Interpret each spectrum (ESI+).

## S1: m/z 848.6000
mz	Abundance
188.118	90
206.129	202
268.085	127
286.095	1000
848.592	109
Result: No confident match or formula. Elutes at 20.0 min.

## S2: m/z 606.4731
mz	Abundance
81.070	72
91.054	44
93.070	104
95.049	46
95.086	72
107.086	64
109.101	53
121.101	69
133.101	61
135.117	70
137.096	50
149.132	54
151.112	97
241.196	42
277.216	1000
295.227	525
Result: Ion formula C36H64NO6+; adduct and structure open. Another ion of the same compound would help confirm this. Elutes at 20.0 min.
Peak formulas, by exact mass: 295.227 = C18H31O3+; 277.216 = C18H29O2+; 241.196 = C18H25+; 151.112 = C10H15O+; 149.132 = C11H17+; 137.096 = C9H13O+; 135.117 = C10H15+; 133.101 = C10H13+; 121.101 = C9H13+; 109.101 = C8H13+; 107.086 = C8H11+; 95.086 = C7H11+; 95.049 = C6H7O+; 93.070 = C7H9+; 91.054 = C7H7+; 81.070 = C6H9+

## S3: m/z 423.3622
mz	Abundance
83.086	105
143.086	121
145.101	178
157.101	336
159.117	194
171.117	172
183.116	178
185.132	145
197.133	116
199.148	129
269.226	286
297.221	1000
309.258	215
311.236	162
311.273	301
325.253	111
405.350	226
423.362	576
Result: Ion formula C30H47O+; adduct and structure open. Elutes at 20.0 min.
Peak formulas, by exact mass: 423.362 = C30H47O+ (precursor); 325.253 = C23H33O+ (C7H14 lost); 311.273 = C23H35+; 309.258 = C23H33+; 297.221 = C21H29O+; 269.226 = C20H29+; 199.148 = C15H19+; 197.133 = C15H17+; 185.132 = C14H17+; 183.116 = C14H15+; 171.117 = C13H15+; 159.117 = C12H15+; 157.101 = C12H13+; 145.101 = C11H13+; 143.086 = C11H11+; 83.086 = C6H11+

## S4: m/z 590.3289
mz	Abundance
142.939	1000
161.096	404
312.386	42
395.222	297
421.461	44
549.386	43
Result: Not annotated. Elutes at 20.3 min.

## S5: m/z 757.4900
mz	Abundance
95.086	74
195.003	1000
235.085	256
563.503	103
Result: Unassigned. Elutes at 20.2 min.

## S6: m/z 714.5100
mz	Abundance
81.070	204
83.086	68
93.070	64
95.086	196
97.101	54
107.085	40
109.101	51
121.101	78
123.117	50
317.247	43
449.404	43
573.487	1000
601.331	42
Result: Level 3: PE 34:3 | C39H72NO8P | [M+H]+. Elutes at 20.3 min.
Peak formulas, by exact mass: 573.487 = C37H65O4+; 317.247 = C21H33O2+; 123.117 = C9H15+; 121.101 = C9H13+; 109.101 = C8H13+; 107.085 = C8H11+; 97.101 = C7H13+; 95.086 = C7H11+; 93.070 = C7H9+; 83.086 = C6H11+; 81.070 = C6H9+

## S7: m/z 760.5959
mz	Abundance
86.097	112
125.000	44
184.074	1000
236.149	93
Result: No confident match or formula. Elutes at 20.2 min.

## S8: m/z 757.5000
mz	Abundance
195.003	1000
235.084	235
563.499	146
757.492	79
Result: C39H75NaO10P+; most likely C39H75O10P as [M+Na]+. No structure assigned. Class: Glycerophospholipids. Elutes at 20.3 min.
Peak formulas, by exact mass: 757.492 = C39H75NaO10P+ (precursor); 563.499 = C34H68NaO4+; 195.003 = C3H9NaO6P+

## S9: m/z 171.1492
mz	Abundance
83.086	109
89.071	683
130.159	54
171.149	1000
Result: C9H19N2O+; most likely C9H18N2O as [M+H]+. No structure assigned. Elutes at 20.3 min.
Peak formulas, by exact mass: 171.149 = C9H19N2O+ (precursor); 89.071 = C3H9N2O+ (C6H10 lost); 83.086 = C6H11+ (C3H8N2O lost)

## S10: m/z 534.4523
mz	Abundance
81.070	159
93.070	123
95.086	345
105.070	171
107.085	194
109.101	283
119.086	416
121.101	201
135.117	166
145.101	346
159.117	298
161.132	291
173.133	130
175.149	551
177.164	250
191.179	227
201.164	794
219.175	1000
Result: Ion formula C33H60NO4+; adduct and structure open. Elutes at 20.3 min.
Peak formulas, by exact mass: 219.175 = C15H23O+; 201.164 = C15H21+; 191.179 = C14H23+; 177.164 = C13H21+; 175.149 = C13H19+; 173.133 = C13H17+; 161.132 = C12H17+; 159.117 = C12H15+; 145.101 = C11H13+; 135.117 = C10H15+; 121.101 = C9H13+; 119.086 = C9H11+; 109.101 = C8H13+; 107.085 = C8H11+; 105.070 = C8H9+; 95.086 = C7H11+; 93.070 = C7H9+; 81.070 = C6H9+

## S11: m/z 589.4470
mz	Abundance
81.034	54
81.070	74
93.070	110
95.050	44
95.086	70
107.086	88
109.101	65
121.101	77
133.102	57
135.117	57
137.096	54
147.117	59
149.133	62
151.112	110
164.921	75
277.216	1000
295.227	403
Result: Ion formula C36H61O6+; adduct and structure open. Elutes at 20.0 min.
Peak formulas, by exact mass: 295.227 = C18H31O3+; 277.216 = C18H29O2+; 151.112 = C10H15O+; 149.133 = C11H17+; 147.117 = C11H15+; 137.096 = C9H13O+; 135.117 = C10H15+; 133.102 = C10H13+; 121.101 = C9H13+; 109.101 = C8H13+; 107.086 = C8H11+; 95.086 = C7H11+; 95.050 = C6H7O+; 93.070 = C7H9+; 81.070 = C6H9+; 81.034 = C5H5O+

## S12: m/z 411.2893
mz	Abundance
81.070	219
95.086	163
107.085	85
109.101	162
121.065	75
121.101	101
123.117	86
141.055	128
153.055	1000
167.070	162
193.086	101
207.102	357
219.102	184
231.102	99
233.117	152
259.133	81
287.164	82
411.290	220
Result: Ion formula C27H39O3+; adduct and structure open. Elutes at 20.1 min.
Peak formulas, by exact mass: 411.290 = C27H39O3+ (precursor); 287.164 = C18H23O3+; 259.133 = C16H19O3+; 233.117 = C14H17O3+; 231.102 = C14H15O3+; 219.102 = C13H15O3+; 207.102 = C12H15O3+; 193.086 = C11H13O3+; 167.070 = C9H11O3+; 153.055 = C8H9O3+; 141.055 = C7H9O3+; 123.117 = C9H15+; 121.101 = C9H13+; 121.065 = C8H9O+; 109.101 = C8H13+; 107.085 = C8H11+; 95.086 = C7H11+; 81.070 = C6H9+

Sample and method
Sample origin: Fusarium culmorum
MS platform: Q-Exactive
Preparation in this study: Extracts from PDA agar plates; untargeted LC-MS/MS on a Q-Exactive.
Sample metadata: treatment: monoculture; medium: PDA agar
Data set: Fusarium - Serratia Interaction
Accession: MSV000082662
